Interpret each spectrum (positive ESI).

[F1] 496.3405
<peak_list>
<Peak mz="184.0742" abundance="100" annotation="C5H15NO4P+"/>
<Peak mz="104.1074" abundance="25" annotation="C5H14NO+"/>
<Peak mz="496.3410" abundance="17" annotation="C24H51NO7P+ (precursor)"/>
<Peak mz="125.0002" abundance="7" annotation="C2H6O4P+"/>
<Peak mz="185.0775" abundance="6"/>
<Peak mz="86.0970" abundance="5" annotation="C5H12N+"/>
<Peak mz="313.2747" abundance="5" annotation="C19H37O3+ (C5H14NO4P lost)"/>
<Peak mz="478.3304" abundance="4"/>
<Peak mz="258.1111" abundance="3"/>
</peak_list>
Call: lysophosphatidylcholine; LPC 16:0; C24H50NO7P; [M+H]+. Retention time: 6.4 min.

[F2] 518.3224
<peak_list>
<Peak mz="459.2487" abundance="100" annotation="C21H41NaO7P+ (C3H9N lost)"/>
<Peak mz="104.1073" abundance="41" annotation="C5H14NO+"/>
<Peak mz="460.2519" abundance="25"/>
<Peak mz="313.2748" abundance="18" annotation="C19H37O3+"/>
<Peak mz="146.9825" abundance="17" annotation="C2H5NaO4P+"/>
<Peak mz="518.3227" abundance="16" annotation="C24H50NNaO7P+ (precursor)"/>
<Peak mz="184.0742" abundance="9"/>
<Peak mz="314.2764" abundance="5"/>
<Peak mz="86.0970" abundance="5" annotation="C5H12N+"/>
<Peak mz="478.3293" abundance="4"/>
<Peak mz="461.2541" abundance="3"/>
<Peak mz="415.2220" abundance="2" annotation="C19H37NaO6P+ (C5H13NO lost)"/>
<Peak mz="105.1101" abundance="2"/>
<Peak mz="485.7802" abundance="2"/>
</peak_list>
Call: [M+Na]+ of C24H50NO7P. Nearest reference: LPC 16:0; the fit is partial. Compound class: lysophosphatidylcholine. Retention time: 6.5 min.

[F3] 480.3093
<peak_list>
<Peak mz="104.1073" abundance="100" annotation="C5H14NO+"/>
<Peak mz="339.2902" abundance="99" annotation="C21H39O3+ (C2H8NO4P lost)"/>
<Peak mz="184.0739" abundance="97" annotation="C5H15NO4P+"/>
<Peak mz="340.2947" abundance="28"/>
<Peak mz="125.0008" abundance="22" annotation="C2H6O4P+"/>
<Peak mz="86.0978" abundance="15"/>
<Peak mz="308.2956" abundance="13" annotation="C20H38NO+ (C3H9O6P lost)"/>
<Peak mz="98.9845" abundance="8" annotation="H4O4P+"/>
<Peak mz="185.0782" abundance="6"/>
<Peak mz="173.0215" abundance="5" annotation="C3H10O6P+"/>
<Peak mz="95.0866" abundance="4" annotation="C7H11+"/>
<Peak mz="155.0119" abundance="4"/>
<Peak mz="341.2937" abundance="4"/>
<Peak mz="247.2396" abundance="4"/>
<Peak mz="240.1069" abundance="3"/>
<Peak mz="181.0271" abundance="3"/>
<Peak mz="105.1112" abundance="3"/>
<Peak mz="121.1034" abundance="3"/>
<Peak mz="265.2549" abundance="3"/>
<Peak mz="309.3036" abundance="3"/>
<Peak mz="154.9422" abundance="2"/>
<Peak mz="464.3440" abundance="2"/>
</peak_list>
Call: Ion formula C23H47NO7P+; adduct and structure open. Likely class: Glycerophospholipids. (p = 1.00). Retention time: 6.6 min.

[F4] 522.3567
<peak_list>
<Peak mz="184.0743" abundance="100" annotation="C5H15NO4P+"/>
<Peak mz="104.1077" abundance="25" annotation="C5H14NO+"/>
<Peak mz="522.3568" abundance="21" annotation="C26H53NO7P+ (precursor)"/>
<Peak mz="185.0769" abundance="6"/>
<Peak mz="125.0001" abundance="6" annotation="C2H6O4P+"/>
<Peak mz="339.2913" abundance="5" annotation="C21H39O3+ (C5H14NO4P lost)"/>
<Peak mz="86.0965" abundance="5" annotation="C5H12N+"/>
<Peak mz="504.3463" abundance="5" annotation="C26H51NO6P+ (H2O lost)"/>
<Peak mz="258.1114" abundance="3"/>
</peak_list>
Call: Lipid: LPC 18:1 (C26H52NO7P, [M+H]+). The chain is known only by its carbons and double bonds. Retention time: 6.6 min.

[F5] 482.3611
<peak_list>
<Peak mz="104.1077" abundance="100" annotation="C5H14NO+"/>
<Peak mz="184.0743" abundance="99" annotation="C5H15NO4P+"/>
<Peak mz="482.3608" abundance="53" annotation="C24H53NO6P+ (precursor)"/>
<Peak mz="480.3463" abundance="39"/>
<Peak mz="125.0000" abundance="38" annotation="C2H6O4P+"/>
<Peak mz="86.0974" abundance="19" annotation="C5H12N+"/>
<Peak mz="181.0270" abundance="11"/>
<Peak mz="240.1009" abundance="11"/>
<Peak mz="339.2901" abundance="8"/>
<Peak mz="185.0771" abundance="6"/>
<Peak mz="105.1109" abundance="6"/>
<Peak mz="166.0637" abundance="3" annotation="C5H13NO3P+"/>
<Peak mz="87.1014" abundance="2"/>
</peak_list>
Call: [M+H]+ of C24H52NO6P. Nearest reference: LPC O-16:0; the fit is partial. Compound class: ether lysophosphatidylcholine. Retention time: 6.6 min.

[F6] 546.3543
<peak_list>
<Peak mz="487.2800" abundance="100" annotation="C23H45NaO7P+ (C3H9N lost)"/>
<Peak mz="104.1073" abundance="32" annotation="C5H14NO+"/>
<Peak mz="488.2839" abundance="28"/>
<Peak mz="546.3529" abundance="20" annotation="C26H54NNaO7P+ (precursor)"/>
<Peak mz="341.3056" abundance="17" annotation="C21H41O3+"/>
<Peak mz="146.9828" abundance="16" annotation="C2H5NaO4P+"/>
<Peak mz="342.3096" abundance="4"/>
<Peak mz="489.2841" abundance="4"/>
<Peak mz="461.2639" abundance="4"/>
<Peak mz="184.0736" abundance="4"/>
<Peak mz="105.1114" abundance="3"/>
<Peak mz="443.2513" abundance="3"/>
<Peak mz="506.3626" abundance="3"/>
<Peak mz="86.0977" abundance="2" annotation="C5H12N+"/>
</peak_list>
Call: [M+Na]+ of LPC 18:0, C26H54NO7P; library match, given at the level the spectrum supports. Belongs to lysophosphatidylcholine. Retention time: 7.1 min.

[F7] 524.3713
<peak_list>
<Peak mz="184.0741" abundance="100" annotation="C5H15NO4P+"/>
<Peak mz="104.1075" abundance="24" annotation="C5H14NO+"/>
<Peak mz="524.3719" abundance="22" annotation="C26H55NO7P+ (precursor)"/>
<Peak mz="341.3062" abundance="7" annotation="C21H41O3+ (C5H14NO4P lost)"/>
<Peak mz="125.0003" abundance="6" annotation="C2H6O4P+"/>
<Peak mz="185.0773" abundance="6"/>
<Peak mz="506.3605" abundance="4" annotation="C26H53NO6P+ (H2O lost)"/>
<Peak mz="86.0972" abundance="4" annotation="C5H12N+"/>
<Peak mz="258.1111" abundance="3"/>
</peak_list>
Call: [M+H]+ of LPC 18:0, C26H54NO7P (rule-based lipid annotation). Retention time: 7.1 min.

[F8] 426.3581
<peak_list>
<Peak mz="309.2793" abundance="100" annotation="C20H37O2+ (C5H11NO2 lost)"/>
<Peak mz="426.3573" abundance="79" annotation="C25H48NO4+ (precursor)"/>
<Peak mz="85.0290" abundance="66" annotation="C4H5O2+"/>
<Peak mz="343.1951" abundance="60"/>
<Peak mz="371.2244" abundance="40"/>
<Peak mz="184.0736" abundance="33" annotation="C9H12O4+•"/>
<Peak mz="163.0153" abundance="31"/>
<Peak mz="361.2050" abundance="30"/>
<Peak mz="124.9995" abundance="24"/>
<Peak mz="86.0971" abundance="19" annotation="C5H12N+"/>
<Peak mz="345.2107" abundance="16"/>
<Peak mz="144.1025" abundance="15" annotation="C7H14NO2+"/>
<Peak mz="365.2401" abundance="14"/>
<Peak mz="310.2845" abundance="14"/>
<Peak mz="324.3266" abundance="14" annotation="C21H42NO+ (C4H6O3 lost)"/>
<Peak mz="389.2340" abundance="14"/>
<Peak mz="363.2224" abundance="13"/>
<Peak mz="385.2804" abundance="11"/>
<Peak mz="367.2852" abundance="11" annotation="C22H39O4+ (C3H9N lost)"/>
<Peak mz="344.1989" abundance="11"/>
<Peak mz="339.2206" abundance="10"/>
<Peak mz="357.2308" abundance="9"/>
</peak_list>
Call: Fragments are those of a acylcarnitine. Mass fits CAR 18:1, C25H47NO4, as [M+H]+. Retention time: 7.1 min.

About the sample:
Species: Mus musculus
MS platform: impact
Preparation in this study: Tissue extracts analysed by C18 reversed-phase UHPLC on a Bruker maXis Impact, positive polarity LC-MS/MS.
Treatment: Trichomonas colonization
Method: C18 RP-UHPLC positive maXis Impact
Material: uterus
MassIVE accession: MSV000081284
